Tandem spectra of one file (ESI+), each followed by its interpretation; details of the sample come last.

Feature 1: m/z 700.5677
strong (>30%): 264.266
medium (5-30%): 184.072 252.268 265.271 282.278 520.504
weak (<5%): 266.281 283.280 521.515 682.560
Level 3: HexCer 18:1;O2/16:0 | C40H77NO8 | [M+H]+. Retention 8.7 min.

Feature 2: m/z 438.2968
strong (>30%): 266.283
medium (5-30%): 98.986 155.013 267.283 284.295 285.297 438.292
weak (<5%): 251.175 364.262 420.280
Level 3: C21H44NO6P | [M+H]+ | LPE O-16:1 or isomer. Compound class: ether lysophosphatidylethanolamine. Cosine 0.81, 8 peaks. Retention 6.1 min.

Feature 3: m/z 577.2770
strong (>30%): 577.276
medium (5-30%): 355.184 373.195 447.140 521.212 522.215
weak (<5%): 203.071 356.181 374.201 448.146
Main product ions: 521.212 C28H34NaO8+, 447.140 C24H24NaO7+. Ion C32H42NaO8+, likely [M+Na]+ of C32H42O8; structure open. Confidence 0.92. Retention 7.7 min.

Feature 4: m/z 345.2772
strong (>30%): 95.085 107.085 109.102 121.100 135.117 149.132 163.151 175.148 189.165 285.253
Ion formula C23H37O2+; adduct and structure open. Likely class: Steroids and steroid derivatives. Confidence 0.99. Retention 6.1 min.
Structure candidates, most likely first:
Norlithocholic acid, CC(CC(=O)O)C1CCC2C3CCC4CC(O)CCC4(C)C3CCC12C as [M+H-H2O]+, p=0.22
CC(CCC(=O)O)C1CCC2C1CCC1C2CCC2CC(O)CCC21C as [M+H-H2O]+, p=0.11
CC(CC(=O)O)C1CCC2C3C(O)CC4CCCCC4(C)C3CCC12C as [M+H-H2O]+, p=0.06
Cardanolide, CC12CCCCC1CCC1C2CCC2(C)C(C3COC(=O)C3)CCC12 as [M+H]+, p=0.04
something else, p=0.57

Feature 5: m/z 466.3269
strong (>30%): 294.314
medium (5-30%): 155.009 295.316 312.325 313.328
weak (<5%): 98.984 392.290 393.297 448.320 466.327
Ion C23H49NO6P+, likely [M+H]+ of C23H48NO6P; structure open. Likely class: Glycerophospholipids. Confidence 0.98. Retention 6.6 min.
Structure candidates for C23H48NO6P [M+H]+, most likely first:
CCCCCCCCC=CCCCCCCCCNCCOP(=O)(O)OCC(O)CO (in silico), p=0.09
something else, p=0.91

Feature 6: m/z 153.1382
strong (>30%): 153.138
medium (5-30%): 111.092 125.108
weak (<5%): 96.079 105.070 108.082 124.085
Ion formula C9H17N2+; adduct and structure open. Likely class: Azepanes. Confidence 1.00. Retention 8.6 min.

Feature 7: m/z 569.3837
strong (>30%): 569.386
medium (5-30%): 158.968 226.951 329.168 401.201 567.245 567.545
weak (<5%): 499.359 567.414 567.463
Not annotated. Retention 9.0 min.

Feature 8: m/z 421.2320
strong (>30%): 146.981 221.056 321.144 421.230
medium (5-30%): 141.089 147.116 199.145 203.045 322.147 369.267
Ion C18H39NaO7P+, likely [M+Na]+ of C18H39O7P; structure open. Likely class: Organic phosphoric acids and derivatives. Confidence 0.93. Retention 6.2 min.
Structure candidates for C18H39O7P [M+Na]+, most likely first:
Tri(butoxyethyl)phosphate, CCCCOCCOP(=O)(OCCOCCCC)OCCOCCCC, p=0.16
something else, p=0.84

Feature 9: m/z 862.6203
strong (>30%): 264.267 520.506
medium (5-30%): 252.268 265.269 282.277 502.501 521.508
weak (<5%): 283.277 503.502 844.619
Losses: H2O (water) to 844.619. Diagnostic: 264.267 d18:1 sphingoid base. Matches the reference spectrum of Hex2Cer 18:1;O2/16:0: C46H87NO13, ion [M+H]+. Belongs to dihexosylceramide. Retention 8.4 min.

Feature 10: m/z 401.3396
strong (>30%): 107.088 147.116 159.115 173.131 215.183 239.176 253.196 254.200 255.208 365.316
Ion formula C27H45O2+; adduct and structure open. Likely class: Steroids and steroid derivatives. Confidence 0.97. Retention 6.5 min.

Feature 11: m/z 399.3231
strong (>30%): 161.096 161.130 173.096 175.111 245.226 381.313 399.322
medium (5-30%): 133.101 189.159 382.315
Fragment formulas: 381.313 C27H41O+, 245.226 C18H29+, 173.096 C12H13O+, 161.096 C11H13O+. Ion formula C27H43O2+; adduct and structure open. Likely class: Steroids and steroid derivatives. Confidence 1.00. Retention 7.2 min.
Structure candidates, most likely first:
CC(CCCC(C)(C)O)C1CCC2C3CC=C4CC(=O)C=CC4(C)C3CCC12C as [M+H]+, p=0.29
CC(C)C(O)CCC(C)C1CCC2C3C=CC4=CC(=O)CCC4(C)C3CCC12C as [M+H]+, p=0.11
9,10-seco-5,7,10(19),22-cholestatetraene-1,3-diol, C=C1C(=CC=C2CCCC3(C)C2CCC3C(C)C=CCC(C)C)CC(O)CC1O as [M+H]+, p=0.06
C=C(C)CCCC(C)C1CCC2C3C(O)CC4=CC(=O)CCC4(C)C3CCC12C as [M+H]+, p=0.03
7alpha,24-dihydroxycholest-4-en-3-one, CC(C)C(O)CCC(C)C1CCC2C3C(O)CC4=CC(=O)CCC4(C)C3CCC12C as [M+H-H2O]+, p=0.03
something else, p=0.48

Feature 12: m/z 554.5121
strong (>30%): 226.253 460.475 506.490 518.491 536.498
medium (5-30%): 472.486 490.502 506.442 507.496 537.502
Ion C34H68NO4+, likely [M+H]+ of C34H67NO4; structure open. Likely class: Sphingolipids. Confidence 0.93. Retention 8.2 min.

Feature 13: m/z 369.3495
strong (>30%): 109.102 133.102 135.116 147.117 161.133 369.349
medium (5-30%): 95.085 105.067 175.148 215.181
Ion formula C27H45+; adduct and structure open. Likely class: Steroids and steroid derivatives. Confidence 1.00. Retention 9.2 min.

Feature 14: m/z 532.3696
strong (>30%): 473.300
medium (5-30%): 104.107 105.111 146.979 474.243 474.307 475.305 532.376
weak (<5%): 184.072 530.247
Assigned ions: 473.300 C23H47NaO6P+, 104.107 C5H14NO+. [M+Na]+ of C26H56NO6P. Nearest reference: LPC O-18:0; the fit is partial. Compound class: ether lysophosphatidylcholine. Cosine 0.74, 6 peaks. Retention 6.6 min.

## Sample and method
Source given for the study: animalia
MS platform: maXis
Preparation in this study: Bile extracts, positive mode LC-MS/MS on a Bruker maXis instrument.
Method: positive mode LC-MS/MS, maXis
Material: bile
Dataset: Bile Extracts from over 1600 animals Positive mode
Tags: Bile Acids, Animals, Bile Salts
Repository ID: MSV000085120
